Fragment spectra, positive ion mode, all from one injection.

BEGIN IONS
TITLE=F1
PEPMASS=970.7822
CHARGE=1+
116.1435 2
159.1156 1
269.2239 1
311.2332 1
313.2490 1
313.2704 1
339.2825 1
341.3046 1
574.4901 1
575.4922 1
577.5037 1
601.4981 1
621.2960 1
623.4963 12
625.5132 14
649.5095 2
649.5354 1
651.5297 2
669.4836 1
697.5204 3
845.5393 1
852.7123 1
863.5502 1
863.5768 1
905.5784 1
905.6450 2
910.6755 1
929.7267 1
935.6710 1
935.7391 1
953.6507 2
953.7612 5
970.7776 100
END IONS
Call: Ion formula C63H104NO6+; adduct and structure open. Likely class: Glycerolipids. RT 10.2 min.
Peaks: 970.7776 C63H104NO6+ precursor; 953.7612 C63H101O6+; 697.5204 C47H69O4+; 669.4836 C45H65O4+; 651.5297 C43H71O4+; 649.5095 C42H67NO4+•; 625.5132 C41H69O4+; 601.4981 C42H65O2+; 159.1156 C12H15+

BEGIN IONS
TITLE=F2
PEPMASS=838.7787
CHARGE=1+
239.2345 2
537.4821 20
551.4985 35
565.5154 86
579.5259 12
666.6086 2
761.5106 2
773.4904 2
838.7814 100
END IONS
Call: triacylglycerol; TG 49:0; C52H100O6; [M+NH4]+. RT 10.7 min.
Peaks: 838.7814 C52H104NO6+ precursor; 565.5154 C36H69O4+; 551.4985 C35H67O4+

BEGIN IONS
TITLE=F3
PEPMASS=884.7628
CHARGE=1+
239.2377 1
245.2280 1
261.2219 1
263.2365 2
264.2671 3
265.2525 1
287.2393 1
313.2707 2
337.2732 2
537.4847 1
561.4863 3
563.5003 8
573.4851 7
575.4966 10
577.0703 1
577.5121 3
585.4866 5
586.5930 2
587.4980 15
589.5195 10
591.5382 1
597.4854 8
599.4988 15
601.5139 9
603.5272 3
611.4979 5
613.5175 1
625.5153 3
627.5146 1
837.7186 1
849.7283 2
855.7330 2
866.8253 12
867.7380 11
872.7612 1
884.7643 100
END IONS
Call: Ion formula C56H102NO6+; adduct and structure open. Likely class: Glycerolipids. RT 10.2 min.
Peaks: 884.7643 C56H102NO6+ precursor; 867.7380 C56H99O6+; 855.7330 C54H97NO6+•; 849.7283 C56H97O5+; 625.5153 C41H69O4+; 613.5175 C40H69O4+; 611.4979 C40H67O4+; 601.5139 C39H69O4+; 599.4988 C39H67O4+; 597.4854 C39H65O4+; 589.5195 C38H69O4+; 587.4980 C38H67O4+; 586.5930 C40H76NO+; 585.4866 C38H65O4+; 573.4851 C37H65O4+; 563.5003 C36H67O4+; 561.4863 C36H65O4+; 537.4847 C34H65O4+; 337.2732 C21H37O3+; 265.2525 C18H33O+; 264.2671 C18H34N+; 263.2365 C18H31O+; 261.2219 C18H29O+; 239.2377 C16H31O+

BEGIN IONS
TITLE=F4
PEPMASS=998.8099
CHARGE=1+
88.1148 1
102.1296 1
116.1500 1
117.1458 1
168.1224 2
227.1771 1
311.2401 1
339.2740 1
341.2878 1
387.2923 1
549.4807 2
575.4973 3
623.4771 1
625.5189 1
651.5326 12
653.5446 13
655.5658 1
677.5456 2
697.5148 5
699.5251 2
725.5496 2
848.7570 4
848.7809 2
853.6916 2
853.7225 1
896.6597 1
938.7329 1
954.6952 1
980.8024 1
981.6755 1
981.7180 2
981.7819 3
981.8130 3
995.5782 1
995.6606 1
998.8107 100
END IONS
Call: Ion formula C65H108NO6+; adduct and structure open. Likely class: Glycerolipids. RT 10.4 min.
Peaks: 998.8107 C65H108NO6+ precursor; 981.8130 C65H107NO5+•; 981.7819 C65H105O6+; 980.8024 C65H106NO5+; 853.6916 C57H91NO4+•; 848.7809 C57H102NO3+; 848.7570 C60H98NO+; 725.5496 C49H73O4+; 699.5251 C46H69NO4+•; 697.5148 C47H69O4+; 677.5456 C45H73O4+; 655.5658 C43H75O4+; 653.5446 C43H73O4+; 651.5326 C43H71O4+; 625.5189 C41H69O4+; 623.4771 C44H63O2+

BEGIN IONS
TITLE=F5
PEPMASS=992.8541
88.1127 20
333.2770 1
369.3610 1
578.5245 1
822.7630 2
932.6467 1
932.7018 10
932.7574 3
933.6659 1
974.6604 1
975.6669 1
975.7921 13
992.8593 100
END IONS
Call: Unassigned. RT 10.4 min.

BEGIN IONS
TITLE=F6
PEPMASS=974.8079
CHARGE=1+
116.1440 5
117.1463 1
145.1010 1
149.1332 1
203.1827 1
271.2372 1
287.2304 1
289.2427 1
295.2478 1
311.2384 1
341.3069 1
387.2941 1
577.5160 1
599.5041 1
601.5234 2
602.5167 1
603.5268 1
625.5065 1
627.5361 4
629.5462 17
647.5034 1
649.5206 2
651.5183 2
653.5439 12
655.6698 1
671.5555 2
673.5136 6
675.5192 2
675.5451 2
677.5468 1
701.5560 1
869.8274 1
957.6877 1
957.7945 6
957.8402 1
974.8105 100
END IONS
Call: Ion formula C63H108NO6+; adduct and structure open. Likely class: Glycerolipids. RT 10.4 min.
Peaks: 974.8105 C63H108NO6+ precursor; 957.7945 C63H105O6+; 677.5468 C45H73O4+; 675.5451 C41H73NO6+•; 675.5192 C44H69NO4+•; 673.5136 C45H69O4+; 671.5555 C43H75O5+; 649.5206 C43H69O4+; 647.5034 C43H67O4+; 629.5462 C41H73O4+; 599.5041 C39H67O4+; 577.5160 C37H69O4+; 311.2384 C22H31O+; 149.1332 C11H17+

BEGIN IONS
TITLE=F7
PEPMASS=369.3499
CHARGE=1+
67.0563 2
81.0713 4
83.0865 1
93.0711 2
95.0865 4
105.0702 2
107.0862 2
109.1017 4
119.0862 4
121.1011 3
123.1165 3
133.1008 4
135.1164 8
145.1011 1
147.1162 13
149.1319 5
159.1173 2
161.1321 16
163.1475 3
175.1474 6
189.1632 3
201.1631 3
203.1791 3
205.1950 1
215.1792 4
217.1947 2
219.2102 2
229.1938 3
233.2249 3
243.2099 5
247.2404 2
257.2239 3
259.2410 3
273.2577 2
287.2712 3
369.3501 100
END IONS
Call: Ion formula C27H45+; adduct and structure open. Likely class: Steroids and steroid derivatives. RT 10.7 min.
Peaks: 369.3501 C27H45+ precursor; 287.2712 C21H35+; 273.2577 C20H33+; 259.2410 C19H31+; 247.2404 C18H31+; 243.2099 C18H27+; 233.2249 C17H29+; 229.1938 C17H25+; 219.2102 C16H27+; 217.1947 C16H25+; 215.1792 C16H23+; 205.1950 C15H25+; 203.1791 C15H23+; 201.1631 C15H21+; 189.1632 C14H21+; 175.1474 C13H19+; 163.1475 C12H19+; 161.1321 C12H17+; 159.1173 C12H15+; 149.1319 C11H17+; 147.1162 C11H15+; 145.1011 C11H13+; 135.1164 C10H15+; 133.1008 C10H13+; 123.1165 C9H15+; 121.1011 C9H13+; 119.0862 C9H11+; 109.1017 C8H13+; 107.0862 C8H11+; 105.0702 C8H9+; 95.0865 C7H11+; 83.0865 C6H11+

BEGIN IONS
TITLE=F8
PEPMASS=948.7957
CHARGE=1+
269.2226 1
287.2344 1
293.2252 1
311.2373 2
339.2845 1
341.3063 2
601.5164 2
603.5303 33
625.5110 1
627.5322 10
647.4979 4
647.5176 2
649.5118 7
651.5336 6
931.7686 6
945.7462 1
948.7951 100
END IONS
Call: Lipid: TG 58:8 (C61H102O6, [M+NH4]+). RT 10.4 min.
Peaks: 948.7951 C61H106NO6+ precursor; 931.7686 C61H103O6+; 651.5336 C43H71O4+; 647.4979 C43H67O4+; 627.5322 C41H71O4+; 603.5303 C39H71O4+; 601.5164 C39H69O4+; 311.2373 C22H31O+

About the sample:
Organism: Homo sapiens
Clinical group: metabolic syndrome
Material: plasma
Time: visit 3
Dataset: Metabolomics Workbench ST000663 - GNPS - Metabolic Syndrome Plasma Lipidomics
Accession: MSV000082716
